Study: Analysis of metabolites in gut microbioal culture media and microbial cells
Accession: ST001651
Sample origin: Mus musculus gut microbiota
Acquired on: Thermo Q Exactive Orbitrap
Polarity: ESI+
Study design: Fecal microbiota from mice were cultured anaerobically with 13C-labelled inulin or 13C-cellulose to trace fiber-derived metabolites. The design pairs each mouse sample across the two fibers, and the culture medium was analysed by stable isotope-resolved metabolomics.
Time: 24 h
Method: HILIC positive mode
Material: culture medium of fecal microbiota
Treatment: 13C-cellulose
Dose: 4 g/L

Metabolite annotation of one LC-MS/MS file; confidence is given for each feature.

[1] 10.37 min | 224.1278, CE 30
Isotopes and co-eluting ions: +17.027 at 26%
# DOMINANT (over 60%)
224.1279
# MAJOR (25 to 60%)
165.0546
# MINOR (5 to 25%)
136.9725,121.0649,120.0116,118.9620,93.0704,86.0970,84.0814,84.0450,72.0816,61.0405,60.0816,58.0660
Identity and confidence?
Composition C12H18NO3+; not identified further. Estimated probability 0.99.
Assigned peaks: m/z 58.0660 C3H8N+; m/z 60.0816 C3H10N+; m/z 72.0816 C4H10N+; m/z 84.0450 C4H6NO+; m/z 84.0814 C5H10N+; m/z 86.0970 C5H12N+; m/z 93.0704 C7H9+; m/z 121.0649 C8H9O+; m/z 165.0546 C9H9O3+ (loss of C3H9N); m/z 224.1279 C12H18NO3+ (precursor)

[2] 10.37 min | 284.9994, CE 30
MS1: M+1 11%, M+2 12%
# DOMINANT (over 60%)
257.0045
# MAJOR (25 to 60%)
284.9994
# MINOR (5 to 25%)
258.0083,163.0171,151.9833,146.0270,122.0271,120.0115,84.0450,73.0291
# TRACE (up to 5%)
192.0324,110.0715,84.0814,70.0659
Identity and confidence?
Formula only (level 4): C10H8N2O4S2, [M+H]+.
Assigned peaks: m/z 73.0291 C3H5O2+; m/z 84.0450 C4H6NO+; m/z 257.0045 C9H9N2O3S2+ (loss of CO); m/z 284.9994 C10H9N2O4S2+ (precursor)

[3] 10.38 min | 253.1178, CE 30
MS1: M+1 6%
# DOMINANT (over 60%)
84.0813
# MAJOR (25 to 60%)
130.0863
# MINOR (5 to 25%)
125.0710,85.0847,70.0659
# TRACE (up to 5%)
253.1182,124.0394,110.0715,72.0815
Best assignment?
Composition C12H17N2O4+; not identified further. Likely class: Carboxylic acids and derivatives. Estimated probability 0.97.
Candidates for C12H16N2O4 [M+H]+, with the chance of each: 0.17 NC(CCCC[n+]1cccc(C(=O)[O-])c1)C(=O)O (in silico); 0.04 NC(CCCCNC1=CC(=O)C(=O)C=C1)C(=O)O (in silico); 0.79 something else
Assigned peaks: m/z 70.0659 C4H8N+; m/z 72.0815 C4H10N+; m/z 84.0813 C5H10N+; m/z 124.0394 C6H6NO2+; m/z 125.0710 C6H9N2O+; m/z 130.0863 C6H12NO2+; m/z 253.1182 C12H17N2O4+ (precursor)

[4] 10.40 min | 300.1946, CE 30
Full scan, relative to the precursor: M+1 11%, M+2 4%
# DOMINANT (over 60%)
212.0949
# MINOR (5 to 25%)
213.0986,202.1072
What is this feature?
No annotation.

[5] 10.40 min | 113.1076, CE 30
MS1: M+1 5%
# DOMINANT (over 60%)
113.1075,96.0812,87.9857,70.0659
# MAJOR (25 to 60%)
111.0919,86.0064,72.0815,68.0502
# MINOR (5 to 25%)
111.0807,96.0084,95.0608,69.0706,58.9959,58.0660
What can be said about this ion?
Composition C6H13N2+; not identified further. Estimated probability 0.98.
Assigned peaks: m/z 58.0660 C3H8N+ (loss of C3H5N); m/z 68.0502 C4H6N+ (loss of C2H7N); m/z 69.0706 C5H9+ (loss of CH4N2); m/z 70.0659 C4H8N+ (loss of C2H5N); m/z 72.0815 C4H10N+ (loss of C2H3N); m/z 96.0812 C6H10N+ (loss of NH3); m/z 113.1075 C6H13N2+ (precursor)

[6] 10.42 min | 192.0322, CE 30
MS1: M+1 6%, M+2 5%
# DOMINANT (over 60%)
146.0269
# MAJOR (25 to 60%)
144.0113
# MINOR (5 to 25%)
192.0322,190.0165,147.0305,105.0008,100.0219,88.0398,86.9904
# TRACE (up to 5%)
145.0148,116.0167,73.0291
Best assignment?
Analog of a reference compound (CC(NC(CS)C(=O)O)C(=O)O); mass difference -2.0157, -H2. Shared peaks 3, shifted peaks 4. Ion C6H10NO4S+, neutral C6H9NO4S. Treat the relationship as a lead only.
Assigned peaks: m/z 86.9904 C3H3OS+; m/z 88.0398 C3H6NO2+; m/z 100.0219 C4H6NS+ (loss of C2H4O4); m/z 105.0008 C3H5O2S+ (loss of C3H5NO2); m/z 146.0269 C5H8NO2S+ (loss of CH2O2); m/z 192.0322 C6H10NO4S+ (precursor)

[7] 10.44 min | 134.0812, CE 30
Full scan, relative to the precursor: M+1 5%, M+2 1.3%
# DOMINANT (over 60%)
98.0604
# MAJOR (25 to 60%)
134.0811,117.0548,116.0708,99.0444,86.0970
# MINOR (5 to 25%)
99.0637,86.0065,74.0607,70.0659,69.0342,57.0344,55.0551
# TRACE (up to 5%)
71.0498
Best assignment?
Composition C5H12NO3+; not identified further. Likely class: Carboxylic acids and derivatives. Estimated probability 1.00.
Assigned peaks: m/z 55.0551 C4H7+ (loss of CH5NO3); m/z 57.0344 C3H5O+ (loss of C2H7NO2); m/z 69.0342 C4H5O+ (loss of CH7NO2); m/z 70.0659 C4H8N+ (loss of CH2O2 + H2O); m/z 71.0498 C4H7O+ (loss of CH5NO2); m/z 74.0607 C3H8NO+ (loss of C2H4O2); m/z 98.0604 C5H8NO+ (loss of 2 H2O); m/z 99.0444 C5H7O2+ (loss of H2O + NH3); m/z 116.0708 C5H10NO2+ (loss of H2O); m/z 117.0548 C5H9O3+ (loss of NH3); m/z 134.0811 C5H12NO3+ (precursor)

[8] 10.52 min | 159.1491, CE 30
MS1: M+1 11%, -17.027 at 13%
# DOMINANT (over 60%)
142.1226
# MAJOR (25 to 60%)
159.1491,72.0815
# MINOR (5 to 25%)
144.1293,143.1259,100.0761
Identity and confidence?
C8H19N2O+; most likely C8H18N2O as [M+H]+. No structure assigned. Likely class: Carboximidic acids and derivatives. Estimated probability 0.97.
Candidates for C8H18N2O [M+H]+, with the chance of each: 0.12 CCC=C(O)NCCCCN (in silico); 0.88 something else
Assigned peaks: m/z 72.0815 C4H10N+ (loss of C4H9NO); m/z 100.0761 C5H10NO+ (loss of C3H9N); m/z 142.1226 C8H16NO+ (loss of NH3); m/z 159.1491 C8H19N2O+ (precursor)

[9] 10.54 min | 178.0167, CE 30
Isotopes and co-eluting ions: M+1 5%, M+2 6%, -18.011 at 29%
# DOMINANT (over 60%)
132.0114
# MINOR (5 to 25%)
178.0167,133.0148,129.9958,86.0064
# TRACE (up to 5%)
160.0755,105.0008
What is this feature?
Composition C5H8NO4S+; not identified further. Likely class: Carboxylic acids and derivatives. Estimated probability 1.00.
Assigned peaks: m/z 86.0064 C3H4NS+ (loss of C2H4O4); m/z 105.0008 C3H5O2S+ (loss of C2H3NO2); m/z 129.9958 C4H4NO2S+ (loss of CH4O2); m/z 132.0114 C4H6NO2S+ (loss of CH2O2); m/z 178.0167 C5H8NO4S+ (precursor)

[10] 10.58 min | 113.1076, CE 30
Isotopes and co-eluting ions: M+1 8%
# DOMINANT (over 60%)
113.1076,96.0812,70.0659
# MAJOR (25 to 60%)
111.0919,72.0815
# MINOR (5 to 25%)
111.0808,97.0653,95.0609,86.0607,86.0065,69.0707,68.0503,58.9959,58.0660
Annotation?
Composition C6H13N2+; not identified further. Estimated probability 0.98.
Assigned peaks: m/z 58.0660 C3H8N+ (loss of C3H5N); m/z 68.0503 C4H6N+ (loss of C2H7N); m/z 69.0707 C5H9+ (loss of CH4N2); m/z 70.0659 C4H8N+ (loss of C2H5N); m/z 72.0815 C4H10N+ (loss of C2H3N); m/z 96.0812 C6H10N+ (loss of NH3); m/z 113.1076 C6H13N2+ (precursor)

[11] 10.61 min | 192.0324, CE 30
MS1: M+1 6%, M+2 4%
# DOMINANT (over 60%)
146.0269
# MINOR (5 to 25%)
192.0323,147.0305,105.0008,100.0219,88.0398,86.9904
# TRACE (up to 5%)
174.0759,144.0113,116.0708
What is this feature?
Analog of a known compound (CC(NC(CS)C(=O)O)C(=O)O); mass difference -2.0157, -H2. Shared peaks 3, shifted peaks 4. That gives C6H9NO4S ([M+H]+). Suggests two fewer hydrogens (one more ring or double bond). The link is tentative.
Assigned peaks: m/z 86.9904 C3H3OS+; m/z 88.0398 C3H6NO2+; m/z 100.0219 C4H6NS+ (loss of C2H4O4); m/z 105.0008 C3H5O2S+ (loss of C3H5NO2); m/z 146.0269 C5H8NO2S+ (loss of CH2O2); m/z 192.0323 C6H10NO4S+ (precursor)

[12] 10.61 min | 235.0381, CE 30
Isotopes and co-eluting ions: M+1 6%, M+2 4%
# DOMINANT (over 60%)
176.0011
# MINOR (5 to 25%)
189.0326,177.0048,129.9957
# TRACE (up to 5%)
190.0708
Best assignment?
C7H11N2O5S+; most likely C7H10N2O5S as [M+H]+. No structure assigned. Likely class: Carboxylic acids and derivatives. Estimated probability 0.97.
Assigned peaks: m/z 129.9957 C4H4NO2S+; m/z 176.0011 C5H6NO4S+ (loss of C2H5NO); m/z 189.0326 C6H9N2O3S+ (loss of CH2O2)

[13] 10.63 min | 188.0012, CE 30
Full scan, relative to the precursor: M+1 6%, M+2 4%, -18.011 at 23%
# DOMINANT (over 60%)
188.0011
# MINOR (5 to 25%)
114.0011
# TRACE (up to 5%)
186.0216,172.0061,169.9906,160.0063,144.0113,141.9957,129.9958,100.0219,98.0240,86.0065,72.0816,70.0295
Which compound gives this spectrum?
Ion formula probably C6H6NO4S+. Estimated probability 0.81.
Assigned peaks: m/z 70.0295 C3H4NO+; m/z 86.0065 C3H4NS+; m/z 98.0240 C4H4NO2+ (loss of C2H2O2S); m/z 100.0219 C4H6NS+ (loss of C2O4); m/z 114.0011 C4H4NOS+ (loss of C2H2O3); m/z 129.9958 C4H4NO2S+ (loss of C2H2O2); m/z 141.9957 C5H4NO2S+ (loss of CH2O2); m/z 144.0113 C5H6NO2S+ (loss of CO2); m/z 160.0063 C5H6NO3S+ (loss of CO); m/z 169.9906 C6H4NO3S+ (loss of H2O); m/z 188.0011 C6H6NO4S+ (precursor)

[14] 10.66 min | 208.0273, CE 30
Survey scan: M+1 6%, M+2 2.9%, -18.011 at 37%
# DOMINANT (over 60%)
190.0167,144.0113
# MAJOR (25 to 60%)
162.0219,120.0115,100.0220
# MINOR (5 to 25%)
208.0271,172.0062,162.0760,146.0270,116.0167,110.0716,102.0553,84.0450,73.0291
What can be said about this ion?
Composition C6H10NO5S+; not identified further. Likely class: Carboxylic acids and derivatives. Estimated probability 1.00.
Assigned peaks: m/z 73.0291 C3H5O2+; m/z 84.0450 C4H6NO+; m/z 100.0220 C4H6NS+; m/z 102.0553 C4H8NO2+; m/z 116.0167 C4H6NOS+ (loss of C2H4O4); m/z 120.0115 C3H6NO2S+ (loss of C3H4O3); m/z 144.0113 C5H6NO2S+ (loss of CH2O2 + H2O); m/z 146.0270 C5H8NO2S+ (loss of CH2O3); m/z 162.0219 C5H8NO3S+ (loss of CH2O2); m/z 172.0062 C6H6NO3S+ (loss of 2 H2O); m/z 190.0167 C6H8NO4S+ (loss of H2O); m/z 208.0271 C6H10NO5S+ (precursor)

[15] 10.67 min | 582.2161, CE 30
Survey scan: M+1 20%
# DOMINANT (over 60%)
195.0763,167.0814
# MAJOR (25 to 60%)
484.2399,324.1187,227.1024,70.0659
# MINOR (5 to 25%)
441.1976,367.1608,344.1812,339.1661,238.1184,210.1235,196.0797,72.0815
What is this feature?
C21H37N5O12P+; most likely C21H36N5O12P as [M+H]+. No structure assigned. Estimated probability 0.90.
Assigned peaks: m/z 70.0659 C4H8N+; m/z 72.0815 C4H10N+; m/z 167.0814 C8H11N2O2+; m/z 195.0763 C9H11N2O3+; m/z 210.1235 C10H16N3O2+; m/z 227.1024 C10H15N2O4+; m/z 238.1184 C11H16N3O3+; m/z 324.1187 C14H18N3O6+; m/z 344.1812 C15H26N3O6+; m/z 484.2399 C21H34N5O8+ (loss of H3PO4)

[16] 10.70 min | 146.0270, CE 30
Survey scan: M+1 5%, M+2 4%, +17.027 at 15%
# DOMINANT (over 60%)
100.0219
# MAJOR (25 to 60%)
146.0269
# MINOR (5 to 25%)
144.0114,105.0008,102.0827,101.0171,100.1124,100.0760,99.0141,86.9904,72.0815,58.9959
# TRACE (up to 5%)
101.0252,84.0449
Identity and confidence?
Composition C5H8NO2S+; not identified further. Likely class: Carboxylic acids and derivatives. Estimated probability 1.00.
Candidates, with the chance of each: 0.15 2-methyl-4,5-dihydro-1,3-thiazole-4-carboxylic acid, CC1=NC(C(=O)O)CS1 as [M+H]+; 0.07 N-acetyl-l-cysteine, CC(=O)NC(CS)C(=O)O as [M+H-H2O]+; 0.04 2-(ethynylamino)-3-sulfanylpropanoic acid, C#CNC(CS)C(=O)O as [M+H]+; 0.03 3,4-dihydro-2H-1,4-thiazine-3-carboxylic acid, O=C(O)C1CSC=CN1 as [M+H]+ (in silico); 0.71 something else
Assigned peaks: m/z 58.9959 C2H3S+ (loss of C3H5NO2); m/z 84.0449 C4H6NO+ (loss of CH2OS); m/z 86.9904 C3H3OS+ (loss of C2H5NO); m/z 100.0219 C4H6NS+ (loss of CH2O2); m/z 105.0008 C3H5O2S+ (loss of C2H3N); m/z 146.0269 C5H8NO2S+ (precursor)

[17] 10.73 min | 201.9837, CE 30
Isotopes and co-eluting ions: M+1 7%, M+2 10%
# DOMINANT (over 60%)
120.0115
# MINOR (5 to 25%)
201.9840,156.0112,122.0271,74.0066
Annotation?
Level 2: Cysteine-S-sulfate | C3H7NO5S2 | [M+H]+ | NC(CSS(=O)(=O)O)C(=O)O Isomers are not excluded. Belongs to Carboxylic acids and derivatives.
Assigned peaks: m/z 74.0066 C2H4NS+; m/z 120.0115 C3H6NO2S+ (loss of H2O3S); m/z 122.0271 C3H8NO2S+ (loss of SO3); m/z 201.9840 C3H8NO5S2+ (precursor)

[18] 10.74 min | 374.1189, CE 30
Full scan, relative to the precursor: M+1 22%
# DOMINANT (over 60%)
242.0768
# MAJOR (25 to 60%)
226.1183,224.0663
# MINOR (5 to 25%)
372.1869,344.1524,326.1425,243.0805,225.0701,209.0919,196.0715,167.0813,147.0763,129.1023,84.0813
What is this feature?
C14H20N3O9+; most likely C14H19N3O9 as [M+H]+. No structure assigned. Estimated probability 0.98.
Assigned peaks: m/z 84.0813 C5H10N+; m/z 129.1023 C6H13N2O+; m/z 147.0763 C5H11N2O3+; m/z 167.0813 C8H11N2O2+; m/z 196.0715 C8H10N3O3+; m/z 209.0919 C10H13N2O3+; m/z 224.0663 C9H10N3O4+; m/z 226.1183 C10H16N3O3+; m/z 242.0768 C9H12N3O5+

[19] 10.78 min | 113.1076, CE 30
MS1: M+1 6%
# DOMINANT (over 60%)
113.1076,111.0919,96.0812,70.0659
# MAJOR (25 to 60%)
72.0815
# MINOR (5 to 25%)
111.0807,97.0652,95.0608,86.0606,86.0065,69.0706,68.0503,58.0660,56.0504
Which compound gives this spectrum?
Composition C6H13N2+; not identified further. Estimated probability 0.98.
Assigned peaks: m/z 56.0504 C3H6N+ (loss of C3H7N); m/z 58.0660 C3H8N+ (loss of C3H5N); m/z 68.0503 C4H6N+ (loss of C2H7N); m/z 69.0706 C5H9+ (loss of CH4N2); m/z 70.0659 C4H8N+ (loss of C2H5N); m/z 72.0815 C4H10N+ (loss of C2H3N); m/z 96.0812 C6H10N+ (loss of NH3); m/z 113.1076 C6H13N2+ (precursor)

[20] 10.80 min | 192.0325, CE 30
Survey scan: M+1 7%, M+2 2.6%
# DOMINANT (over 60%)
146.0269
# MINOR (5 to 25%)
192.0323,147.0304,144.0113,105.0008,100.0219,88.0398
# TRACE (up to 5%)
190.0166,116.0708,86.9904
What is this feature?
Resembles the [M+H]+ spectrum of a known compound (O=C(O)CC(NCCS)C(=O)O, m/z 194.0482); the precursor differs by -H2. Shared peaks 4, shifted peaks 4. Ion C6H10NO4S+, neutral C6H9NO4S. Most simply two fewer hydrogens (one more ring or double bond), position undetermined. The formula is firmer than the structure.
Assigned peaks: m/z 86.9904 C3H3OS+; m/z 88.0398 C3H6NO2+; m/z 100.0219 C4H6NS+ (loss of C2H4O4); m/z 105.0008 C3H5O2S+ (loss of C3H5NO2); m/z 146.0269 C5H8NO2S+ (loss of CH2O2); m/z 192.0323 C6H10NO4S+ (precursor)

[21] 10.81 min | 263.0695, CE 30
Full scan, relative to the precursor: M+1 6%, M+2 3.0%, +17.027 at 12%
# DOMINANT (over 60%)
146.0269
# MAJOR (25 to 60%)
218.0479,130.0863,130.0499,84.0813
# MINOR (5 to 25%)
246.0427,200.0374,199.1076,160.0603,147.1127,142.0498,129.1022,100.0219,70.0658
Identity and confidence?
Ion formula probably C9H15N2O5S+. Likely class: Carboxylic acids and derivatives. Estimated probability 0.84.
Assigned peaks: m/z 70.0658 C4H8N+; m/z 84.0813 C5H10N+; m/z 100.0219 C4H6NS+; m/z 129.1022 C6H13N2O+; m/z 130.0499 C5H8NO3+; m/z 130.0863 C6H12NO2+; m/z 142.0498 C6H8NO3+; m/z 146.0269 C5H8NO2S+; m/z 147.1127 C6H15N2O2+; m/z 160.0603 C6H10NO4+; m/z 199.1076 C9H15N2O3+ (loss of O2S); m/z 200.0374 C8H10NO3S+ (loss of CH5NO2); m/z 218.0479 C8H12NO4S+ (loss of CH3NO); m/z 246.0427 C9H12NO5S+ (loss of NH3)

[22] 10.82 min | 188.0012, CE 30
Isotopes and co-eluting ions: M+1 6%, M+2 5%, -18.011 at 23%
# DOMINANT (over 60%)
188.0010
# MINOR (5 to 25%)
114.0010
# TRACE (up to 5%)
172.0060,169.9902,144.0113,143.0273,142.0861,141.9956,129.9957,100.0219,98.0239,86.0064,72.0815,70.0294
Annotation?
Composition C6H6NO4S+; not identified further. Estimated probability 0.97.
Assigned peaks: m/z 70.0294 C3H4NO+; m/z 86.0064 C3H4NS+; m/z 98.0239 C4H4NO2+ (loss of C2H2O2S); m/z 100.0219 C4H6NS+ (loss of C2O4); m/z 114.0010 C4H4NOS+ (loss of C2H2O3); m/z 129.9957 C4H4NO2S+ (loss of C2H2O2); m/z 141.9956 C5H4NO2S+ (loss of CH2O2); m/z 144.0113 C5H6NO2S+ (loss of CO2); m/z 169.9902 C6H4NO3S+ (loss of H2O); m/z 188.0010 C6H6NO4S+ (precursor)

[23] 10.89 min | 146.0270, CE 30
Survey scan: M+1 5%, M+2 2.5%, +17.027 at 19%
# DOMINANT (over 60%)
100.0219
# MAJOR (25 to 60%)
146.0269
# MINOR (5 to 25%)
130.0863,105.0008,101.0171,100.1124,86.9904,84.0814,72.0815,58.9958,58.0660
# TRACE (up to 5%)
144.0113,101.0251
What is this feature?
Composition C5H8NO2S+; not identified further. Likely class: Carboxylic acids and derivatives. Estimated probability 1.00.
Candidates, with the chance of each: 0.15 2-methyl-4,5-dihydro-1,3-thiazole-4-carboxylic acid, CC1=NC(C(=O)O)CS1 as [M+H]+; 0.07 N-acetyl-l-cysteine, CC(=O)NC(CS)C(=O)O as [M+H-H2O]+; 0.04 2-(ethynylamino)-3-sulfanylpropanoic acid, C#CNC(CS)C(=O)O as [M+H]+; 0.03 3,4-dihydro-2H-1,4-thiazine-3-carboxylic acid, O=C(O)C1CSC=CN1 as [M+H]+ (in silico); 0.71 something else
Assigned peaks: m/z 58.0660 C3H8N+ (loss of C2O2S); m/z 58.9958 C2H3S+ (loss of C3H5NO2); m/z 86.9904 C3H3OS+ (loss of C2H5NO); m/z 100.0219 C4H6NS+ (loss of CH2O2); m/z 105.0008 C3H5O2S+ (loss of C2H3N); m/z 146.0269 C5H8NO2S+ (precursor)

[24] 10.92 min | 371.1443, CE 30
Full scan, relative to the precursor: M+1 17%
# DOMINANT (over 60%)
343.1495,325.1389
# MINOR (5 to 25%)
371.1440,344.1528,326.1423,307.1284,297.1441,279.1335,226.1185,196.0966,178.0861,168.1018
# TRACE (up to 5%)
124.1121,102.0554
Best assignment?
C16H23N2O8+ fits the precursor and fragments; [M+H]+ of C16H22N2O8. Structure not assigned.
Assigned peaks: m/z 102.0554 C4H8NO2+; m/z 124.1121 C8H14N+; m/z 168.1018 C9H14NO2+; m/z 178.0861 C10H12NO2+; m/z 196.0966 C10H14NO3+; m/z 279.1335 C14H19N2O4+ (loss of C2H4O4); m/z 297.1441 C14H21N2O5+ (loss of C2H2O3); m/z 307.1284 C15H19N2O5+ (loss of CH2O2 + H2O); m/z 325.1389 C15H21N2O6+ (loss of CH2O2); m/z 343.1495 C15H23N2O7+ (loss of CO); m/z 371.1440 C16H23N2O8+ (precursor)

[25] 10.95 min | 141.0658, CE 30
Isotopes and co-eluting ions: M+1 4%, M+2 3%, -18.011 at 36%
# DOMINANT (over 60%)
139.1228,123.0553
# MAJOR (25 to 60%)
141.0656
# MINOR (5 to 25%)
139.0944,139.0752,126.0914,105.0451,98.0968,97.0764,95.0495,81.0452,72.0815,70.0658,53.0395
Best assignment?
C6H9N2O2+; most likely C6H8N2O2 as [M+H]+. No structure assigned. Estimated probability 0.96.
Candidates for C6H8N2O2 [M+H]+, with the chance of each: 0.19 imidazole propionate, O=C(O)CCc1c[nH]cn1; 0.81 something else
Assigned peaks: m/z 53.0395 C4H5+ (loss of C2H4N2O2); m/z 70.0658 C4H8N+ (loss of C2HNO2); m/z 81.0452 C4H5N2+ (loss of C2H4O2); m/z 97.0764 C5H9N2+ (loss of CO2); m/z 105.0451 C6H5N2+ (loss of 2 H2O); m/z 123.0553 C6H7N2O+ (loss of H2O); m/z 141.0656 C6H9N2O2+ (precursor)

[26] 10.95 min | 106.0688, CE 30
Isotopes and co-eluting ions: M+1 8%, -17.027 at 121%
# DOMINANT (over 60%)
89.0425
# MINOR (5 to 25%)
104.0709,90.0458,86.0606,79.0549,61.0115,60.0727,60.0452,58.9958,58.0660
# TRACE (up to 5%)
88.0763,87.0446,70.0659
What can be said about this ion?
Composition C4H12NS+; not identified further. Another ion of the same compound would help confirm this. Estimated probability 0.90.
Assigned peaks: m/z 61.0115 C2H5S+ (loss of C2H7N); m/z 89.0425 C4H9S+ (loss of NH3)

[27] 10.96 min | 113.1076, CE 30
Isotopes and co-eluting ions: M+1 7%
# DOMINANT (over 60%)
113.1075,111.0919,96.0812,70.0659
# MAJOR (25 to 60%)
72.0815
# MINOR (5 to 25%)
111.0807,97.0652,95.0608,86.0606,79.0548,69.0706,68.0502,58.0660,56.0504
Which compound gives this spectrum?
Composition C6H13N2+; not identified further. Estimated probability 0.98.
Assigned peaks: m/z 56.0504 C3H6N+ (loss of C3H7N); m/z 58.0660 C3H8N+ (loss of C3H5N); m/z 68.0502 C4H6N+ (loss of C2H7N); m/z 69.0706 C5H9+ (loss of CH4N2); m/z 70.0659 C4H8N+ (loss of C2H5N); m/z 72.0815 C4H10N+ (loss of C2H3N); m/z 96.0812 C6H10N+ (loss of NH3); m/z 113.1075 C6H13N2+ (precursor)

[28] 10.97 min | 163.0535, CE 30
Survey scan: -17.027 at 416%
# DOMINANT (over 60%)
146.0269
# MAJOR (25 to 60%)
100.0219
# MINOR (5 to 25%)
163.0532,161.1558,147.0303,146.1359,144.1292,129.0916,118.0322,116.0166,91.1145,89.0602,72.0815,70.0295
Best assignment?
Composition C5H11N2O2S+; not identified further. Likely class: Carboxylic acids and derivatives. Estimated probability 1.00.
Candidates for C5H10N2O2S [M+H]+, with the chance of each: 0.18 2-amino-3-(2-iminoethylsulfanyl)propanoic acid, N=CCSCC(N)C(=O)O; 0.12 NCC1NC(C(=O)O)CS1 (in silico); 0.70 something else
Assigned peaks: m/z 70.0295 C3H4NO+ (loss of C2H7NOS); m/z 72.0815 C4H10N+ (loss of CHNO2S); m/z 89.0602 C4H9O2+ (loss of CH2N2S); m/z 100.0219 C4H6NS+ (loss of CH5NO2); m/z 116.0166 C4H6NOS+ (loss of CH5NO); m/z 118.0322 C4H8NOS+ (loss of CH3NO); m/z 146.0269 C5H8NO2S+ (loss of NH3); m/z 163.0532 C5H11N2O2S+ (precursor)

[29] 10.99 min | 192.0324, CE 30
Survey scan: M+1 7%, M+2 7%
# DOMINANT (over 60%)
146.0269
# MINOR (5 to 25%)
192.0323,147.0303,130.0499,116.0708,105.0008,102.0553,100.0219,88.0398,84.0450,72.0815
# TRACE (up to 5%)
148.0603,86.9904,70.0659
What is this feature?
Composition C6H10NO4S+; not identified further. Likely class: Carboxylic acids and derivatives. Estimated probability 1.00.
Assigned peaks: m/z 70.0659 C4H8N+; m/z 72.0815 C4H10N+; m/z 84.0450 C4H6NO+; m/z 86.9904 C3H3OS+; m/z 88.0398 C3H6NO2+; m/z 100.0219 C4H6NS+ (loss of C2H4O4); m/z 102.0553 C4H8NO2+ (loss of C2H2O2S); m/z 105.0008 C3H5O2S+ (loss of C3H5NO2); m/z 116.0708 C5H10NO2+ (loss of CO2S); m/z 130.0499 C5H8NO3+ (loss of CH2OS); m/z 146.0269 C5H8NO2S+ (loss of CH2O2); m/z 148.0603 C5H10NO4+ (loss of CS); m/z 192.0323 C6H10NO4S+ (precursor)

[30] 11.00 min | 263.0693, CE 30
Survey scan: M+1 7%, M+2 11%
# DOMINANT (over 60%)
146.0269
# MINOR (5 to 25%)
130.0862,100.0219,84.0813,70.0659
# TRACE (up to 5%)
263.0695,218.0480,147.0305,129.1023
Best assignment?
Ion formula probably C9H15N2O5S+. Likely class: Carboxylic acids and derivatives. Estimated probability 0.84.
Assigned peaks: m/z 70.0659 C4H8N+; m/z 84.0813 C5H10N+; m/z 100.0219 C4H6NS+; m/z 129.1023 C6H13N2O+; m/z 130.0862 C6H12NO2+; m/z 146.0269 C5H8NO2S+; m/z 218.0480 C8H12NO4S+ (loss of CH3NO); m/z 263.0695 C9H15N2O5S+ (precursor)

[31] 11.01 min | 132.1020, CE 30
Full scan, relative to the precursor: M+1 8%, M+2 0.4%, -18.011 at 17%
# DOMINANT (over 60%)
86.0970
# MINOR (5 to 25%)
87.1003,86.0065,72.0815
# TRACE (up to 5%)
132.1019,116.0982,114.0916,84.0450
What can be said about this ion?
Composition C6H14NO2+; not identified further. Likely class: Carboxylic acids and derivatives. Possibly formed in the source. Estimated probability 1.00.
Assigned peaks: m/z 72.0815 C4H10N+ (loss of C2H4O2); m/z 84.0450 C4H6NO+ (loss of C2H8O); m/z 86.0970 C5H12N+ (loss of CH2O2); m/z 114.0916 C6H12NO+ (loss of H2O); m/z 132.1019 C6H14NO2+ (precursor)

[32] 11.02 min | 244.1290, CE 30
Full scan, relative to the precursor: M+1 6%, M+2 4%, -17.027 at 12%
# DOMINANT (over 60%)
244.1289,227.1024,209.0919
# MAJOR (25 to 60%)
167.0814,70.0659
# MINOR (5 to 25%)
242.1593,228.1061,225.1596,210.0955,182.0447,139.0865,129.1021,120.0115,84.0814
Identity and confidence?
Composition C10H18N3O4+; not identified further. Estimated probability 0.99.
Assigned peaks: m/z 70.0659 C4H8N+; m/z 84.0814 C5H10N+; m/z 129.1021 C6H13N2O+; m/z 139.0865 C7H11N2O+; m/z 167.0814 C8H11N2O2+ (loss of C2H7NO2); m/z 209.0919 C10H13N2O3+ (loss of H2O + NH3); m/z 227.1024 C10H15N2O4+ (loss of NH3); m/z 244.1289 C10H18N3O4+ (precursor)

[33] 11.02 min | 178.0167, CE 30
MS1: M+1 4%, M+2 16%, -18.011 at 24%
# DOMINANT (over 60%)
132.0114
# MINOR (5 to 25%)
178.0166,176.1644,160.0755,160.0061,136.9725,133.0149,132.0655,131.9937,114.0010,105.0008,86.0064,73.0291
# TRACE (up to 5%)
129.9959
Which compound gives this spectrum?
C5H8NO4S+; most likely C5H7NO4S as [M+H]+. No structure assigned. Likely class: Carboxylic acids and derivatives. Estimated probability 0.98.
Candidates for C5H7NO4S [M+H]+, with the chance of each: 0.38 Tidiacic, O=C(O)C1CSC(C(=O)O)N1; 0.62 something else
Assigned peaks: m/z 73.0291 C3H5O2+; m/z 86.0064 C3H4NS+ (loss of C2H4O4); m/z 105.0008 C3H5O2S+ (loss of C2H3NO2); m/z 114.0010 C4H4NOS+ (loss of CH2O2 + H2O); m/z 129.9959 C4H4NO2S+ (loss of CH4O2); m/z 132.0114 C4H6NO2S+ (loss of CH2O2); m/z 160.0061 C5H6NO3S+ (loss of H2O); m/z 178.0166 C5H8NO4S+ (precursor)
